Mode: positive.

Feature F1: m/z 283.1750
73.0287:7
87.0440:6 <C4H7O2+>
89.0599:100 <C4H9O2+ (*CCOCCO)>
133.0862:48 <C6H13O3+ (*CCOCCOCCO)>
177.1126:8 <C8H17O4+ (*CCOCCOCCOCCO)>
188.1070:5
239.1489:24 <C10H23O6+ loss of C2H4O>
250.1074:11
264.1230:8
283.1745:7 <C12H27O7+ (precursor)>
ID: C12H26O7, seen as [M+H]+. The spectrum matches Hexaethylene glycol, OCCOCCOCCOCCOCCOCCO (MSI level 2). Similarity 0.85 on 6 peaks. Retention 1.6 min.

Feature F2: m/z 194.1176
58.0657:16 <C3H8N+>
59.0497:5 <C3H7O+>
89.0598:37
107.0702:3
133.0860:9
135.0441:50 <C8H7O2+ loss of C3H9N>
136.0475:3
149.0126:2
156.0116:3
194.1176:100 <C11H16NO2+ (precursor)>
ID: Ion formula C11H16NO2+; adduct and structure open. Retention 2.2 min.
Ranked candidates for C11H16NO2 [M]+: (4-carboxyphenyl)methyl-trimethylazanium, C[N+](C)(C)Cc1ccc(C(=O)O)cc1: 15% | none of these: 85%

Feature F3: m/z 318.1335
163.0997:16 <C10H13NO+•>
228.1018:9 <C14H14NO2+ loss of C3H6O3>
244.0970:8 <C14H14NO3+ loss of C3H6O2>
272.0913:56 <C15H14NO4+ loss of C2H6O>
273.0950:13
290.1018:100 <C15H16NO5+ loss of C2H4>
291.1057:13
318.1337:62 <C17H20NO5+ (precursor)>
ID: Likely formula C17H19NO5 ([M+H]+, ion C17H20NO5+). Retention 2.2 min.

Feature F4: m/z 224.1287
58.0657:13 <C3H8N+>
60.0812:8 <C3H10N+>
73.0288:12 <C3H5O2+>
79.0547:9 <C6H7+>
89.0598:6
91.0544:3 <C7H7+>
93.0700:26 <C7H9+>
113.9638:6
119.0493:4 <C8H7O+>
121.0650:20 <C8H9O+>
131.9741:2
133.0855:2
141.9591:9
149.0235:4
155.9749:10
156.9821:3
159.9696:6
165.0548:36 <C9H9O3+ loss of C3H9N>
166.0581:4
176.9804:2
177.9563:4
179.1261:2
186.0893:2
199.9968:2
200.9721:8
224.1285:100 <C12H18NO3+ (precursor)>
ID: Ion formula C12H18NO3+; adduct and structure open. Retention 1.2 min.

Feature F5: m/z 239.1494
59.0497:10 <C3H7O+>
73.0288:10 <C3H5O2+>
89.0599:100 <C4H9O2+>
90.0632:4
105.0336:23 <C7H5O+>
133.0860:46 <C6H13O3+>
163.0757:19
195.1225:20 <C8H19O5+ loss of C2H4O>
ID: Ion formula C10H23O6+; adduct and structure open. May be an in-source fragment. Retention 1.6 min.

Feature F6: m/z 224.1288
58.0656:13 <C3H8N+>
60.0813:8 <C3H10N+>
73.0287:12 <C3H5O2+>
79.0547:8 <C6H7+>
89.0599:4
93.0699:25 <C7H9+>
94.0732:2
95.0855:2 <C7H11+>
113.9638:25
119.0492:5 <C8H7O+>
120.0526:2
121.0650:21 <C8H9O+>
131.9745:6
141.9585:23
149.0233:4
155.9751:10
156.9830:4
159.9694:19
165.0547:43 <C9H9O3+ loss of C3H9N>
166.0581:6
176.9805:5
177.9566:5
186.0904:7
189.0029:4
199.9967:6
200.9724:10
201.9732:2
224.1284:100 <C12H18NO3+ (precursor)>
ID: Ion formula C12H18NO3+; adduct and structure open. Retention 2.2 min.

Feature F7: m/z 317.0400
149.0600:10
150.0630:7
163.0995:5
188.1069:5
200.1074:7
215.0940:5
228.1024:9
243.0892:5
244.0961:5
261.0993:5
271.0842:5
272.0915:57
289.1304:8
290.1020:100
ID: Unassigned. Retention 1.9 min.

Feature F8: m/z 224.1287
58.0657:15 <C3H8N+>
60.0813:6 <C3H10N+>
73.0288:10 <C3H5O2+>
79.0546:11 <C6H7+>
89.0598:8
90.9766:2
91.0543:5 <C7H7+>
93.0700:31 <C7H9+>
107.0858:2 <C8H11+>
113.9637:12
119.0492:3 <C8H7O+>
121.0649:20 <C8H9O+>
131.9744:4
141.9588:12
149.0238:4
155.9750:9
156.9827:4
159.9696:11
165.0548:41 <C9H9O3+ loss of C3H9N>
166.0582:5
176.9805:2
177.9566:6
179.1261:2
200.9725:9
224.1285:100 <C12H18NO3+ (precursor)>
ID: Ion formula C12H18NO3+; adduct and structure open. Retention 1.5 min.

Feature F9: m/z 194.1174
58.0657:16 <C3H8N+>
59.0497:12 <C3H7O+>
89.0599:27
107.0701:2
133.0860:7
135.0441:47 <C8H7O2+ loss of C3H9N>
136.0478:5
149.0124:4
170.9732:2
177.0076:2
194.1177:100 <C11H16NO2+ (precursor)>
ID: Ion formula C11H16NO2+; adduct and structure open. Retention 1.7 min.
Ranked candidates for C11H16NO2 [M]+: (4-carboxyphenyl)methyl-trimethylazanium, C[N+](C)(C)Cc1ccc(C(=O)O)cc1: 15% | none of these: 85%

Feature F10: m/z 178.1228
58.0656:18 <C3H8N+>
73.0287:3
91.0543:10 <C7H7+ loss of C4H9NO>
119.0492:42 <C8H7O+ loss of C3H9N>
120.0525:4
178.1227:100 <C11H16NO+ (precursor)>
ID: Ion formula C11H16NO+; adduct and structure open. Retention 2.2 min.
Ranked candidates for C11H16NO [M]+: (3-formylphenyl)methyl-trimethylazanium, C[N+](C)(C)Cc1cccc(C=O)c1: 34% | (2-formylphenyl)methyl-trimethylazanium, C[N+](C)(C)Cc1ccccc1C=O: 27% | trimethyl(phenacyl)azanium, C[N+](C)(C)CC(=O)c1ccccc1: 16% | (4-formylphenyl)methyl-trimethylazanium, C[N+](C)(C)Cc1ccc(C=O)cc1: 4% | none of these: 19%

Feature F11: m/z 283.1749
73.0288:14
89.0598:100 <C4H9O2+>
133.0860:57 <C6H13O3+>
152.0568:4
177.1124:11 <C8H17O4+>
238.0865:29
239.0894:5
239.1489:28 <C10H23O6+ loss of C2H4O>
283.1736:4 <C12H27O7+ (precursor)>
ID: [M+H]+ of C12H26O7. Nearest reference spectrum Hexaethylene glycol, C(O)COCCOCCOCCOCCOCCO; the fit is partial, so an isomer is as likely. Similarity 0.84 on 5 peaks. Retention 1.3 min.

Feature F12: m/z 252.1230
59.0496:15 <C3H7O+>
80.9482:4
101.0598:12 <C5H9O2+>
104.1073:18 <C5H14NO+>
109.1008:2 <C8H13+>
131.0859:3 <C10H11+>
148.1128:3 <C10H14N+>
174.0914:14 <C11H12NO+ loss of C2H6O3>
175.1114:3 <C12H15O+ loss of CH3NO3>
176.1069:57 <C11H14NO+ loss of C2H4O3>
177.1102:10
178.0861:41 <C10H12NO2+ loss of C3H6O2>
179.0901:3
189.0538:2 <C11H9O3+ loss of C2H9NO>
192.1019:9 <C11H14NO2+ loss of C2H4O2>
208.1327:17 <C12H18NO2+ loss of CO2>
220.0964:3 <C12H14NO3+ loss of CH4O>
234.1131:4 <C13H16NO3+ loss of H2O>
252.1227:100 <C13H18NO4+ (precursor)>
ID: Likely formula C13H17NO4 ([M+H]+, ion C13H18NO4+). Retention 2.3 min.
Ranked candidates for C13H17NO4 [M+H]+: C=CC1=CC(C(C)(C)C(=O)O)C=CN1C(=O)OC: 5% | COC(=O)c1c(C=C(C)C(=O)O)c(C)n(C)c1C: 5% | none of these: 90%

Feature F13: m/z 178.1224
58.0656:19 <C3H8N+>
59.0734:2
73.0287:3
91.0543:10 <C7H7+ loss of C4H9NO>
119.0492:44 <C8H7O+ loss of C3H9N>
120.0526:4
128.9508:2
178.1227:100 <C11H16NO+ (precursor)>
ID: Ion formula C11H16NO+; adduct and structure open. Retention 2.0 min.
Ranked candidates for C11H16NO [M]+: (3-formylphenyl)methyl-trimethylazanium, C[N+](C)(C)Cc1cccc(C=O)c1: 34% | (2-formylphenyl)methyl-trimethylazanium, C[N+](C)(C)Cc1ccccc1C=O: 27% | trimethyl(phenacyl)azanium, C[N+](C)(C)CC(=O)c1ccccc1: 16% | (4-formylphenyl)methyl-trimethylazanium, C[N+](C)(C)Cc1ccc(C=O)cc1: 4% | none of these: 19%

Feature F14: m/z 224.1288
58.0657:14 <C3H8N+>
60.0813:8 <C3H10N+>
73.0288:9 <C3H5O2+>
79.0546:7 <C6H7+>
89.0597:5
91.0544:2 <C7H7+>
93.0699:28 <C7H9+>
113.9636:8
119.0493:5 <C8H7O+>
121.0648:20 <C8H9O+>
141.9588:7
149.0237:3
155.9746:9
159.9693:7
165.0548:42 <C9H9O3+ loss of C3H9N>
166.0578:3
177.9566:2
200.9724:9
207.1389:2
224.1285:100 <C12H18NO3+ (precursor)>
ID: Ion formula C12H18NO3+; adduct and structure open. Retention 1.3 min.

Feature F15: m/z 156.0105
65.0390:21 <C5H5+ loss of CHNO2S>
68.0498:21 <C4H6N+ loss of C2O2S>
72.9374:13
90.9478:5
92.0495:76 <C6H6N+ (*c1ccc(N)cc1)>
93.0529:5
108.0444:100 <C6H6NO+ loss of OS>
109.0478:7
110.0601:34
113.9638:27 <C3NO2S+ loss of C3H6>
131.9742:11
156.0114:10 <C6H6NO2S+ (precursor)>
ID: Best structure, with high confidence: Sulfanilic acid, Nc1ccc(S(=O)(=O)O)cc1 (C6H7NO3S, [M+H-H2O]+). Likely class: Benzene and substituted derivatives. Retention 1.9 min.
Ranked candidates for C6H7NO3S [M+H-H2O]+: Sulfanilic acid, Nc1ccc(S(=O)(=O)O)cc1: 96% | none of these: 4%

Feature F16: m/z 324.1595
58.0656:97 <C3H8N+>
59.0497:40 <C3H7O+>
64.9778:4
115.0755:40 <C6H11O2+>
117.0911:5 <C6H13O2+>
217.1023:6 <C17H13+>
306.1483:100 <C20H20NO2+ loss of H2O>
307.1521:40
324.1570:13 <C20H22NO3+ (precursor)>
ID: Likely formula C20H21NO3 ([M+H]+, ion C20H22NO3+). Retention 2.4 min.

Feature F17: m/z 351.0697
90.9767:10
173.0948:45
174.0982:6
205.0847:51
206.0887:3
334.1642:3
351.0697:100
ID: Not annotated. Retention 2.0 min.

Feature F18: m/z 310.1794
58.0656:100 <C3H8N+>
73.0287:8 <C3H5O2+>
89.0599:11
205.1013:9 <C16H13+>
238.0867:6 <C15H12NO2+ loss of C5H12>
282.0757:8
310.1796:38 <C20H24NO2+ (precursor)>
ID: Ion formula C20H24NO2+; adduct and structure open. Retention 2.3 min.

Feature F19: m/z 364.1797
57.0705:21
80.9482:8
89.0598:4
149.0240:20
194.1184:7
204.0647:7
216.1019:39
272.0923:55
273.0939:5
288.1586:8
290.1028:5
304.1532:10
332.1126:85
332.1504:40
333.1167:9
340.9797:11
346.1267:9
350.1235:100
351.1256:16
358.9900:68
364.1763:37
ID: Unknown. Retention 2.1 min.

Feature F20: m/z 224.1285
58.0656:14 <C3H8N+>
60.0812:8 <C3H10N+>
73.0287:11 <C3H5O2+>
79.0546:10 <C6H7+>
89.0599:5
91.0542:4 <C7H7+>
93.0699:29 <C7H9+>
113.9638:19
119.0494:2 <C8H7O+>
121.0649:21 <C8H9O+>
131.9742:6
141.9588:17
149.0239:2
155.9748:8
156.9829:4
159.9692:20
160.9872:2
164.1074:2 <C10H14NO+ loss of C2H4O2>
165.0547:37 <C9H9O3+ loss of C3H9N>
165.0912:2 <C10H13O2+ loss of C2H5NO>
166.0581:4
176.9805:6
177.9561:6
179.1266:4
199.9967:6
200.9724:9
224.1285:100 <C12H18NO3+ (precursor)>
ID: Ion formula C12H18NO3+; adduct and structure open. Retention 1.8 min.

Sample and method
Organism or sample type: Homo sapiens
Acquired on: Q Exactive
Run type: standard
Extract: ethanol-water (9:1)
Method: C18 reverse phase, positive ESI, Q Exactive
Tags: SEED, untargeted metabolomics, fecal
